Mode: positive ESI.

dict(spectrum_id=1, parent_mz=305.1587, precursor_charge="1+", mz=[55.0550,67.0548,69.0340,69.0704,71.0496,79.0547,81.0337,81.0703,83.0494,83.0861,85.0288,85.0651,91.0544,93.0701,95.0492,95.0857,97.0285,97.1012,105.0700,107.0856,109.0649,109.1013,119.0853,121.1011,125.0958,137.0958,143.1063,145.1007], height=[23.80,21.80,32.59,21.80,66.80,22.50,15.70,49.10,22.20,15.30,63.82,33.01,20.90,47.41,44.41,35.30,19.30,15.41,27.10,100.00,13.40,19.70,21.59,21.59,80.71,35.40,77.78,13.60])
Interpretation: Composition C14H25O7+; not identified further. Energy setting: 27.5.
Peak assignments: 55.0550 C4H7+ | 67.0548 C5H7+ | 69.0340 C4H5O+ | 69.0704 C5H9+ | 71.0496 C4H7O+ | 79.0547 C6H7+ | 81.0337 C5H5O+ | 81.0703 C6H9+ | 83.0494 C5H7O+ | 83.0861 C6H11+ | 85.0288 C4H5O2+ | 85.0651 C5H9O+ | 91.0544 C7H7+ | 93.0701 C7H9+ | 95.0492 C6H7O+ | 95.0857 C7H11+ | 97.0285 C5H5O2+ | 97.1012 C7H13+ | 105.0700 C8H9+ | 107.0856 C8H11+ loss of C6H14O7 | 109.0649 C7H9O+ loss of C7H16O6 | 109.1013 C8H13+ loss of C6H12O7 | 119.0853 C9H11+ loss of C5H14O7 | 121.1011 C9H13+ loss of C5H12O7 | 125.0958 C8H13O+ loss of C6H12O6 | 137.0958 C9H13O+ loss of C5H12O6 | 143.1063 C8H15O2+ loss of C6H10O5 | 145.1007 C11H13+ loss of C3H12O7

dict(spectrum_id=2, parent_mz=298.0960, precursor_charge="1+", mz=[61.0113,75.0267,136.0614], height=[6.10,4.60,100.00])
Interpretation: [M+H]+ of C11H15N5O3S: 5'-methylthioadenosine, CSCC1OC(n2cnc3c(N)ncnc32)C(O)C1O. Likely class: 5'-deoxyribonucleosides. Energy setting: 27.5.
Possible structures for C11H15N5O3S [M+H]+ (probability): 5'-methylthioadenosine, CSCC1OC(n2cnc3c(N)ncnc32)C(O)C1O, p=0.96 | other, p=0.04
Peak assignments: 61.0113 C2H5S+ | 75.0267 C3H7S+ | 136.0614 C5H6N5+ protonated adenine

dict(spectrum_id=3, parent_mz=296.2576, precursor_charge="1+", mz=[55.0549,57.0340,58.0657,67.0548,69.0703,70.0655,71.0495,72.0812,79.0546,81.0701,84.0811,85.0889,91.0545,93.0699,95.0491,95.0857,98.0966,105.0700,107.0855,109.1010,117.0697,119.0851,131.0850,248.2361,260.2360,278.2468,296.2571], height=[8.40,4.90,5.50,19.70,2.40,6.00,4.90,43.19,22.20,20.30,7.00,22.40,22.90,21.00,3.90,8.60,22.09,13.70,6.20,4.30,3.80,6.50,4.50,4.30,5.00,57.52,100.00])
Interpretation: Composition C18H34NO2+; not identified further. Energy setting: 27.5.
Peak assignments: 55.0549 C4H7+ | 57.0340 C3H5O+ | 58.0657 C3H8N+ | 67.0548 C5H7+ | 69.0703 C5H9+ | 70.0655 C4H8N+ | 71.0495 C4H7O+ | 72.0812 C4H10N+ | 79.0546 C6H7+ | 81.0701 C6H9+ | 84.0811 C5H10N+ | 91.0545 C7H7+ | 93.0699 C7H9+ | 95.0491 C6H7O+ | 95.0857 C7H11+ | 98.0966 C6H12N+ loss of C12H22O2 | 105.0700 C8H9+ loss of C10H25NO2 | 107.0855 C8H11+ loss of C10H23NO2 | 109.1010 C8H13+ loss of C10H21NO2 | 117.0697 C9H9+ loss of C9H25NO2 | 119.0851 C9H11+ loss of C9H23NO2 | 131.0850 C10H11+ loss of C8H23NO2 | 248.2361 C17H30N+ loss of CH4O2 | 278.2468 C18H32NO+ loss of H2O | 296.2571 C18H34NO2+ precursor

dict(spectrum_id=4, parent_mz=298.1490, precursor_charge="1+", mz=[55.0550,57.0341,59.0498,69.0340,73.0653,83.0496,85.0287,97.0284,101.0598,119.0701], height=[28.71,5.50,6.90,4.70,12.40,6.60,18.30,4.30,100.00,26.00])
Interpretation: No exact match. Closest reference: 2-methylidene-4-[(2R,3R,4S,5S,6R)-3,4,5-trihydroxy-6-(hydroxymethyl)oxan-2-yl]oxybutanoic acid, C=C(CCOC1OC(CO)C(O)C(O)C1O)C(=O)O ([M+NH4]+ 296.1340), shifted by +2.0157 (+H2). That gives C11H20O8 ([M+NH4]+). The link is tentative. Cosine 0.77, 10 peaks. Energy setting: 27.5.
Peak assignments: 55.0550 C4H7+ | 57.0341 C3H5O+ | 59.0498 C3H7O+ | 69.0340 C4H5O+ | 73.0653 C4H9O+ | 83.0496 C5H7O+ | 85.0287 C4H5O2+ | 97.0284 C5H5O2+ | 101.0598 C5H9O2+ loss of C6H15NO6

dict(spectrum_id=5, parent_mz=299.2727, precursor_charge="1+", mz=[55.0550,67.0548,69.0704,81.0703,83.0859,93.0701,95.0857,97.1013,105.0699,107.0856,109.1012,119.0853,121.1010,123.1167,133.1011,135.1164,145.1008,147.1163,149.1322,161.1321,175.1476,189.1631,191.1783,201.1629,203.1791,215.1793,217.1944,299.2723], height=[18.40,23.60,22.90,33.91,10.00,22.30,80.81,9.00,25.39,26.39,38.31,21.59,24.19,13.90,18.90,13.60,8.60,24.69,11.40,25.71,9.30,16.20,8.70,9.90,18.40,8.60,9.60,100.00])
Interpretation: Composition C22H35+; not identified further. Energy setting: 27.5.
Peak assignments: 55.0550 C4H7+ | 67.0548 C5H7+ | 69.0704 C5H9+ | 81.0703 C6H9+ | 83.0859 C6H11+ | 93.0701 C7H9+ | 95.0857 C7H11+ | 97.1013 C7H13+ | 105.0699 C8H9+ loss of C14H26 | 107.0856 C8H11+ loss of C14H24 | 109.1012 C8H13+ loss of C14H22 | 119.0853 C9H11+ loss of C13H24 | 121.1010 C9H13+ loss of C13H22 | 123.1167 C9H15+ loss of C13H20 | 133.1011 C10H13+ loss of C12H22 | 135.1164 C10H15+ loss of C12H20 | 145.1008 C11H13+ loss of C11H22 | 147.1163 C11H15+ loss of C11H20 | 149.1322 C11H17+ loss of C11H18 | 161.1321 C12H17+ loss of C10H18 | 175.1476 C13H19+ loss of C9H16 | 189.1631 C14H21+ loss of C8H14 | 191.1783 C14H23+ loss of C8H12 | 201.1629 C15H21+ loss of C7H14 | 203.1791 C15H23+ loss of C7H12 | 215.1793 C16H23+ loss of C6H12 | 217.1944 C16H25+ loss of C6H10 | 299.2723 C22H35+ precursor

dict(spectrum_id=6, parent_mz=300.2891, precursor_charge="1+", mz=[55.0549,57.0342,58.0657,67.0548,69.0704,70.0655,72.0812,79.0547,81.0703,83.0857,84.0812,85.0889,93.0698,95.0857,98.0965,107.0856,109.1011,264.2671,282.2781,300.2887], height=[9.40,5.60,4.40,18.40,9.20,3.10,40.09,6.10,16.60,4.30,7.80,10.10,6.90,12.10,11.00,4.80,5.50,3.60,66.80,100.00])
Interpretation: Ion C18H38NO2+, likely [M+H]+ of C18H37NO2; structure open. Energy setting: 27.5.
Possible structures for C18H37NO2 [M+H]+ (probability): 6-(10-hydroxydodecyl)-2-methylpiperidin-3-ol, CCC(O)CCCCCCCCCC1CCC(O)C(C)N1, p=0.07 | 6-(11-hydroxydodecyl)-2-methylpiperidin-3-ol, CC(O)CCCCCCCCCCC1CCC(O)C(C)N1, p=0.05 | other, p=0.88
Peak assignments: 55.0549 C4H7+ | 57.0342 C3H5O+ | 58.0657 C3H8N+ | 67.0548 C5H7+ | 69.0704 C5H9+ | 70.0655 C4H8N+ | 72.0812 C4H10N+ | 79.0547 C6H7+ | 81.0703 C6H9+ | 83.0857 C6H11+ | 84.0812 C5H10N+ | 93.0698 C7H9+ | 95.0857 C7H11+ | 98.0965 C6H12N+ | 107.0856 C8H11+ loss of C10H27NO2 | 109.1011 C8H13+ loss of C10H25NO2 | 282.2781 C18H36NO+ loss of H2O | 300.2887 C18H38NO2+ precursor

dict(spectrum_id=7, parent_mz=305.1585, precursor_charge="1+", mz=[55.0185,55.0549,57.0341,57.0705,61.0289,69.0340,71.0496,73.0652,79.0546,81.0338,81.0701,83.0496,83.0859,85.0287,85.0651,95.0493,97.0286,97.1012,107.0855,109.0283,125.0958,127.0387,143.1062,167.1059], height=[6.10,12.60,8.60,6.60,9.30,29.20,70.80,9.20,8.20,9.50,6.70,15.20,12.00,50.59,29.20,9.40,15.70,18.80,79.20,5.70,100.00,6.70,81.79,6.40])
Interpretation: Composition C14H25O7+; not identified further. Energy setting: 27.5.
Peak assignments: 55.0185 C3H3O+ | 55.0549 C4H7+ | 57.0341 C3H5O+ | 57.0705 C4H9+ | 61.0289 C2H5O2+ | 69.0340 C4H5O+ | 71.0496 C4H7O+ | 73.0652 C4H9O+ | 79.0546 C6H7+ | 81.0338 C5H5O+ | 81.0701 C6H9+ | 83.0496 C5H7O+ | 83.0859 C6H11+ | 85.0287 C4H5O2+ | 85.0651 C5H9O+ | 95.0493 C6H7O+ | 97.0286 C5H5O2+ | 97.1012 C7H13+ | 107.0855 C8H11+ loss of C6H14O7 | 109.0283 C6H5O2+ loss of C8H20O5 | 125.0958 C8H13O+ loss of C6H12O6 | 127.0387 C6H7O3+ loss of C8H18O4 | 143.1062 C8H15O2+ loss of C6H10O5 | 167.1059 C10H15O2+ loss of C4H10O5

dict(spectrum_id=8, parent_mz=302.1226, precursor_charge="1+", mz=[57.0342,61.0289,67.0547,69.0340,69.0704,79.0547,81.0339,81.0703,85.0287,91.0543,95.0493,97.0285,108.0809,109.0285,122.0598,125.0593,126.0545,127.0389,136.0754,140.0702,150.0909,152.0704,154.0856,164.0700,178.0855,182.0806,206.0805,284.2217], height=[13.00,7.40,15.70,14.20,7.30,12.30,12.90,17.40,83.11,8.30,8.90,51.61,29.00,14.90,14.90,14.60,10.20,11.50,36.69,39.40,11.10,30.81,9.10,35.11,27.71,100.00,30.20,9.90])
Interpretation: Composition C13H20NO7+; not identified further. Energy setting: 27.5.
Peak assignments: 57.0342 C3H5O+ | 61.0289 C2H5O2+ | 67.0547 C5H7+ | 69.0340 C4H5O+ | 69.0704 C5H9+ | 79.0547 C6H7+ | 81.0339 C5H5O+ | 81.0703 C6H9+ | 85.0287 C4H5O2+ | 91.0543 C7H7+ | 95.0493 C6H7O+ | 97.0285 C5H5O2+ | 108.0809 C7H10N+ loss of C6H10O7 | 109.0285 C6H5O2+ loss of C7H15NO5 | 122.0598 C7H8NO+ loss of C6H12O6 | 125.0593 C7H9O2+ loss of C6H11NO5 | 126.0545 C6H8NO2+ loss of C7H12O5 | 127.0389 C6H7O3+ loss of C7H13NO4 | 136.0754 C8H10NO+ loss of C5H10O6 | 140.0702 C7H10NO2+ loss of C6H10O5 | 150.0909 C9H12NO+ loss of C4H8O6 | 152.0704 C8H10NO2+ loss of C5H10O5 | 154.0856 C8H12NO2+ loss of C5H8O5 | 164.0700 C9H10NO2+ loss of C4H10O5 | 178.0855 C10H12NO2+ loss of C3H8O5 | 182.0806 C9H12NO3+ loss of C4H8O4 | 206.0805 C11H12NO3+ loss of C2H8O4

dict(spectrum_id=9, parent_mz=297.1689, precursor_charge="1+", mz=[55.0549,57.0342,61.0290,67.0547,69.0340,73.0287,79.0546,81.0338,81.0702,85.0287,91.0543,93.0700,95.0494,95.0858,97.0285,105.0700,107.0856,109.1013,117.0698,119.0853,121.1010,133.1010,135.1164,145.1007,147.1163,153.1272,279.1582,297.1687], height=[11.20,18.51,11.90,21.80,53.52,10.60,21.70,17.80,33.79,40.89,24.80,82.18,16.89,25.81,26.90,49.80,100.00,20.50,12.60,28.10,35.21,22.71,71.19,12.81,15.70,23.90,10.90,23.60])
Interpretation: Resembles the [M+H]+ spectrum of Deoxyartemisinin (CC1CCC2C(C)C(=O)OC3OC4(C)CCC1C32O4, m/z 267.1591); the precursor differs by +CH2O. That gives C16H24O5 ([M+H]+). The formula is firmer than the structure. Energy setting: 27.5.
Peak assignments: 55.0549 C4H7+ | 67.0547 C5H7+ | 69.0340 C4H5O+ | 73.0287 C3H5O2+ | 79.0546 C6H7+ | 81.0702 C6H9+ | 91.0543 C7H7+ | 93.0700 C7H9+ | 95.0494 C6H7O+ | 95.0858 C7H11+ | 105.0700 C8H9+ loss of C8H16O5 | 107.0856 C8H11+ loss of C8H14O5 | 109.1013 C8H13+ loss of C8H12O5 | 117.0698 C9H9+ loss of C7H16O5 | 119.0853 C9H11+ loss of C7H14O5 | 121.1010 C9H13+ loss of C7H12O5 | 133.1010 C10H13+ loss of C6H12O5 | 135.1164 C10H15+ loss of C6H10O5 | 145.1007 C11H13+ loss of C5H12O5 | 147.1163 C11H15+ loss of C5H10O5 | 153.1272 C10H17O+ loss of C6H8O4 | 297.1687 C16H25O5+ precursor

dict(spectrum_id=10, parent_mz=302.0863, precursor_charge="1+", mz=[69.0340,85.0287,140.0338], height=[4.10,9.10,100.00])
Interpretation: Composition C12H16NO8+; not identified further. Energy setting: 27.5.
Peak assignments: 69.0340 C4H5O+ | 85.0287 C4H5O2+ | 140.0338 C6H6NO3+ loss of C6H10O5

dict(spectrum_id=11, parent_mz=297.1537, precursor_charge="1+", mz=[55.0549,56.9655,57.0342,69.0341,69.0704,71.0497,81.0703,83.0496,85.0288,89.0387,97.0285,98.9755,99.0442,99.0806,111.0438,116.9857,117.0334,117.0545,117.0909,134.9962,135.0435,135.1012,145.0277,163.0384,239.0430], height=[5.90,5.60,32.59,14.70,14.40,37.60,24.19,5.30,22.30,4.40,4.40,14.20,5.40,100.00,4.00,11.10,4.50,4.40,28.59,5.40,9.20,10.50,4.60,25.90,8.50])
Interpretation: Ion C12H25O8+, likely [M+H]+ of C12H24O8; structure open. Energy setting: 27.5.
Peak assignments: 55.0549 C4H7+ | 57.0342 C3H5O+ | 69.0341 C4H5O+ | 69.0704 C5H9+ | 71.0497 C4H7O+ | 81.0703 C6H9+ | 83.0496 C5H7O+ | 85.0288 C4H5O2+ | 89.0387 C7H5+ | 97.0285 C5H5O2+ | 99.0442 C5H7O2+ loss of C7H18O6 | 99.0806 C6H11O+ loss of C6H14O7 | 111.0438 C6H7O2+ loss of C6H18O6 | 117.0334 C8H5O+ loss of C4H20O7 | 117.0545 C5H9O3+ loss of C7H16O5 | 117.0909 C6H13O2+ loss of C6H12O6 | 135.0435 C8H7O2+ loss of C4H18O6 | 135.1012 C6H15O3+ loss of C6H10O5 | 145.0277 C9H5O2+ loss of C3H20O6 | 163.0384 C9H7O3+ loss of C3H18O5

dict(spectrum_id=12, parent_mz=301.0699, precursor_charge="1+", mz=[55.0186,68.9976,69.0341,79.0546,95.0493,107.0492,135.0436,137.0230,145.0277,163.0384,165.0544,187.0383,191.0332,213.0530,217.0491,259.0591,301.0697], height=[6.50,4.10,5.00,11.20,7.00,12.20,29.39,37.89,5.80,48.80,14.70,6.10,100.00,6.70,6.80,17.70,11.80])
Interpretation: Composition C16H13O6+; not identified further. Energy setting: 27.5.
Peak assignments: 55.0186 C3H3O+ | 68.9976 C3HO2+ | 69.0341 C4H5O+ | 79.0546 C6H7+ | 95.0493 C6H7O+ | 107.0492 C7H7O+ loss of C9H6O5 | 135.0436 C8H7O2+ loss of C8H6O4 | 137.0230 C7H5O3+ loss of C9H8O3 | 145.0277 C9H5O2+ loss of C7H8O4 | 163.0384 C9H7O3+ loss of C7H6O3 | 165.0544 C9H9O3+ loss of C7H4O3 | 187.0383 C11H7O3+ loss of C5H6O3 | 191.0332 C10H7O4+ loss of C6H6O2 | 217.0491 C12H9O4+ loss of C4H4O2 | 259.0591 C14H11O5+ loss of C2H2O | 301.0697 C16H13O6+ precursor

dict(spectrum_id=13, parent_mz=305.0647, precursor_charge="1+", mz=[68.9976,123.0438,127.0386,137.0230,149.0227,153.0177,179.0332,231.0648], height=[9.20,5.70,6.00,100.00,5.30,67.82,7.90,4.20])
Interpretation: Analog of 3`,4,4`,5,7-Pentahydroxyflavan (Oc1cc(O)c2c(c1)OC(c1ccc(O)c(O)c1)CC2O); mass difference +13.9793, +O -H2. So [M+H]+ of C15H12O7. Treat the relationship as a lead only. Energy setting: 27.5.
Peak assignments: 68.9976 C3HO2+ | 123.0438 C7H7O2+ loss of C8H6O5 | 127.0386 C6H7O3+ loss of C9H6O4 | 137.0230 C7H5O3+ loss of C8H8O4 | 149.0227 C8H5O3+ loss of C7H8O4 | 153.0177 C7H5O4+ loss of C8H8O3 | 179.0332 C9H7O4+ loss of C6H6O3

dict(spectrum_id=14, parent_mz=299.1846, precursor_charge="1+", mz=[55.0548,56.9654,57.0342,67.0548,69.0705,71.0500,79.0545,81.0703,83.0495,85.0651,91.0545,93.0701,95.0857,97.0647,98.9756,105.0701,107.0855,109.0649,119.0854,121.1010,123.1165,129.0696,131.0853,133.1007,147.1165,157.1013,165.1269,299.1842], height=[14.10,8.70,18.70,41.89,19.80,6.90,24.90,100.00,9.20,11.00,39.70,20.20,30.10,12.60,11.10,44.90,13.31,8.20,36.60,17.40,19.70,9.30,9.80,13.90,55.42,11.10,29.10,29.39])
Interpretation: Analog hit: FA 12:2;O2 | [M+H]+ | delta +70.0419 | +C4H6O. Ion C16H27O5+, neutral C16H26O5. Treat the relationship as a lead only. Energy setting: 27.5.
Peak assignments: 55.0548 C4H7+ | 57.0342 C3H5O+ | 67.0548 C5H7+ | 69.0705 C5H9+ | 71.0500 C4H7O+ | 79.0545 C6H7+ | 81.0703 C6H9+ | 83.0495 C5H7O+ | 85.0651 C5H9O+ | 91.0545 C7H7+ | 93.0701 C7H9+ | 95.0857 C7H11+ | 97.0647 C6H9O+ | 105.0701 C8H9+ loss of C8H18O5 | 107.0855 C8H11+ loss of C8H16O5 | 109.0649 C7H9O+ loss of C9H18O4 | 119.0854 C9H11+ loss of C7H16O5 | 121.1010 C9H13+ loss of C7H14O5 | 123.1165 C9H15+ loss of C7H12O5 | 129.0696 C10H9+ loss of C6H18O5 | 133.1007 C10H13+ loss of C6H14O5 | 147.1165 C11H15+ loss of C5H12O5 | 157.1013 C12H13+ loss of C4H14O5 | 165.1269 C11H17O+ loss of C5H10O4 | 299.1842 C16H27O5+ precursor

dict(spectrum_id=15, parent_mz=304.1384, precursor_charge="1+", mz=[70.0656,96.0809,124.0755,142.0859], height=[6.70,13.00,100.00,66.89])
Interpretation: Composition C13H22NO7+; not identified further. Energy setting: 27.5.
Peak assignments: 70.0656 C4H8N+ | 96.0809 C6H10N+ | 124.0755 C7H10NO+ loss of C6H12O6 | 142.0859 C7H12NO2+ loss of C6H10O5

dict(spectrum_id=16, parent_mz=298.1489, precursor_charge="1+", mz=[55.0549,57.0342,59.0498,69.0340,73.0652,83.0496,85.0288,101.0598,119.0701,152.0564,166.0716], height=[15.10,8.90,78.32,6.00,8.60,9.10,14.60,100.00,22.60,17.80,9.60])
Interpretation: Ion C11H24NO8+, likely [M+NH4]+ of C11H20O8; structure open. Energy setting: 27.5.
Peak assignments: 55.0549 C4H7+ | 57.0342 C3H5O+ | 59.0498 C3H7O+ | 69.0340 C4H5O+ | 73.0652 C4H9O+ | 83.0496 C5H7O+ | 85.0288 C4H5O2+ | 101.0598 C5H9O2+ loss of C6H15NO6 | 119.0701 C5H11O3+ loss of C6H13NO5 | 166.0716 C5H12NO5+ loss of C6H12O3

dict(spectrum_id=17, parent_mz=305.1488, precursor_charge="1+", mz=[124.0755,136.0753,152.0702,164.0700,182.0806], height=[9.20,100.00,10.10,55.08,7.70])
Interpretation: Composition C16H21N2O4+; not identified further. Likely class: Pyridines and derivatives. Energy setting: 27.5.
Peak assignments: 124.0755 C7H10NO+ loss of C9H11NO3 | 136.0753 C8H10NO+ loss of C8H11NO3 | 152.0702 C8H10NO2+ loss of C8H11NO2 | 164.0700 C9H10NO2+ loss of C7H11NO2 | 182.0806 C9H12NO3+ loss of C7H9NO

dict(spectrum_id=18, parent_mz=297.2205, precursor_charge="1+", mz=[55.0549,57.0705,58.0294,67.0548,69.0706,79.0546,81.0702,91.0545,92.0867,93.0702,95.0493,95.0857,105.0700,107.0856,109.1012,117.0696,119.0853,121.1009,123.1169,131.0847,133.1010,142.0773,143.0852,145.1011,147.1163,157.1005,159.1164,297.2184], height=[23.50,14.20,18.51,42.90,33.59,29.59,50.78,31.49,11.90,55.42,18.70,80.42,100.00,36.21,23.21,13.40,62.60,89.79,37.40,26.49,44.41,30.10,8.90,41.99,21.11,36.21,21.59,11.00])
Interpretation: Composition C21H29O+; not identified further. Energy setting: 27.5.
Peak assignments: 55.0549 C4H7+ | 57.0705 C4H9+ | 67.0548 C5H7+ | 69.0706 C5H9+ | 79.0546 C6H7+ | 81.0702 C6H9+ | 91.0545 C7H7+ | 93.0702 C7H9+ | 95.0493 C6H7O+ | 95.0857 C7H11+ | 105.0700 C8H9+ loss of C13H20O | 107.0856 C8H11+ loss of C13H18O | 109.1012 C8H13+ loss of C13H16O | 117.0696 C9H9+ loss of C12H20O | 119.0853 C9H11+ loss of C12H18O | 121.1009 C9H13+ loss of C12H16O | 123.1169 C9H15+ loss of C12H14O | 131.0847 C10H11+ loss of C11H18O | 133.1010 C10H13+ loss of C11H16O | 142.0773 C11H10+• | 143.0852 C11H11+ loss of C10H18O | 145.1011 C11H13+ loss of C10H16O | 147.1163 C11H15+ loss of C10H14O | 157.1005 C12H13+ loss of C9H16O | 159.1164 C12H15+ loss of C9H14O | 297.2184 C21H29O+ precursor

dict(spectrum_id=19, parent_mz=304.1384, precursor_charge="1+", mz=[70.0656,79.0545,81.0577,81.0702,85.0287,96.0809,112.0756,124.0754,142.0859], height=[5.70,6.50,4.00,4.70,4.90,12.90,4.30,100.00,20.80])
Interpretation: Composition C13H22NO7+; not identified further. Energy setting: 27.5.
Peak assignments: 70.0656 C4H8N+ | 79.0545 C6H7+ | 81.0702 C6H9+ | 85.0287 C4H5O2+ | 96.0809 C6H10N+ | 112.0756 C6H10NO+ loss of C7H12O6 | 124.0754 C7H10NO+ loss of C6H12O6 | 142.0859 C7H12NO2+ loss of C6H10O5

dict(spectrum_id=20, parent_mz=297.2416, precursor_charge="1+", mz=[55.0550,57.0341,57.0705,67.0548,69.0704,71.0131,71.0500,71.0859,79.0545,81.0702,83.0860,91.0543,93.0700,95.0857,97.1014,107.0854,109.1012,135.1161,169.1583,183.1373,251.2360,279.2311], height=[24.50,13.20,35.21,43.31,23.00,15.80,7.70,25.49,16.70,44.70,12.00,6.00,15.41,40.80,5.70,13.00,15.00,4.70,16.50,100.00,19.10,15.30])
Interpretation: Composition C18H33O3+; not identified further. Energy setting: 27.5.
Peak assignments: 55.0550 C4H7+ | 57.0341 C3H5O+ | 57.0705 C4H9+ | 67.0548 C5H7+ | 69.0704 C5H9+ | 71.0131 C3H3O2+ | 71.0500 C4H7O+ | 71.0859 C5H11+ | 79.0545 C6H7+ | 81.0702 C6H9+ | 83.0860 C6H11+ | 91.0543 C7H7+ | 93.0700 C7H9+ | 95.0857 C7H11+ | 97.1014 C7H13+ | 107.0854 C8H11+ loss of C10H22O3 | 109.1012 C8H13+ loss of C10H20O3 | 135.1161 C10H15+ loss of C8H18O3 | 169.1583 C11H21O+ loss of C7H12O2 | 183.1373 C11H19O2+ loss of C7H14O | 251.2360 C17H31O+ loss of CH2O2 | 279.2311 C18H31O2+ loss of H2O

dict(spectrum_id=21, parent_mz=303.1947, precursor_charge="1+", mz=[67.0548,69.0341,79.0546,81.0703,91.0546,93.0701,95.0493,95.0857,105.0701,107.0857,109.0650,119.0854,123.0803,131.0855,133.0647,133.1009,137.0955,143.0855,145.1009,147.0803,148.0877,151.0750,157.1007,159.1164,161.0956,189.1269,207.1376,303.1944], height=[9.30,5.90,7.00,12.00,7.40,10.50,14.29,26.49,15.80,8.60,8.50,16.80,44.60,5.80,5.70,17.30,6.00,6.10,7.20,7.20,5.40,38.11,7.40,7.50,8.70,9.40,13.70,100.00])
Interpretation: Composition C19H27O3+; not identified further. Energy setting: 27.5.
Peak assignments: 67.0548 C5H7+ | 69.0341 C4H5O+ | 79.0546 C6H7+ | 81.0703 C6H9+ | 91.0546 C7H7+ | 93.0701 C7H9+ | 95.0493 C6H7O+ | 95.0857 C7H11+ | 105.0701 C8H9+ loss of C11H18O3 | 107.0857 C8H11+ loss of C11H16O3 | 109.0650 C7H9O+ loss of C12H18O2 | 119.0854 C9H11+ loss of C10H16O3 | 123.0803 C8H11O+ loss of C11H16O2 | 131.0855 C10H11+ loss of C9H16O3 | 133.0647 C9H9O+ loss of C10H18O2 | 133.1009 C10H13+ loss of C9H14O3 | 137.0955 C9H13O+ loss of C10H14O2 | 143.0855 C11H11+ loss of C8H16O3 | 145.1009 C11H13+ loss of C8H14O3 | 147.0803 C10H11O+ loss of C9H16O2 | 148.0877 C10H12O+• | 151.0750 C9H11O2+ loss of C10H16O | 157.1007 C12H13+ loss of C7H14O3 | 159.1164 C12H15+ loss of C7H12O3 | 161.0956 C11H13O+ loss of C8H14O2 | 189.1269 C13H17O+ loss of C6H10O2 | 207.1376 C13H19O2+ loss of C6H8O | 303.1944 C19H27O3+ precursor

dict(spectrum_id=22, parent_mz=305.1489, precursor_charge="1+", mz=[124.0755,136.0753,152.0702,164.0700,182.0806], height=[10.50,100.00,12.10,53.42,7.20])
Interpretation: Composition C16H21N2O4+; not identified further. Likely class: Pyridines and derivatives. Energy setting: 27.5.
Peak assignments: 124.0755 C7H10NO+ loss of C9H11NO3 | 136.0753 C8H10NO+ loss of C8H11NO3 | 152.0702 C8H10NO2+ loss of C8H11NO2 | 164.0700 C9H10NO2+ loss of C7H11NO2 | 182.0806 C9H12NO3+ loss of C7H9NO

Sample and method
Source given for the study: Nerium oleander
Instrument: Q Exactive
Data set: Reference metabolome of Nerium oleander, several tissues, redundant spectra removed
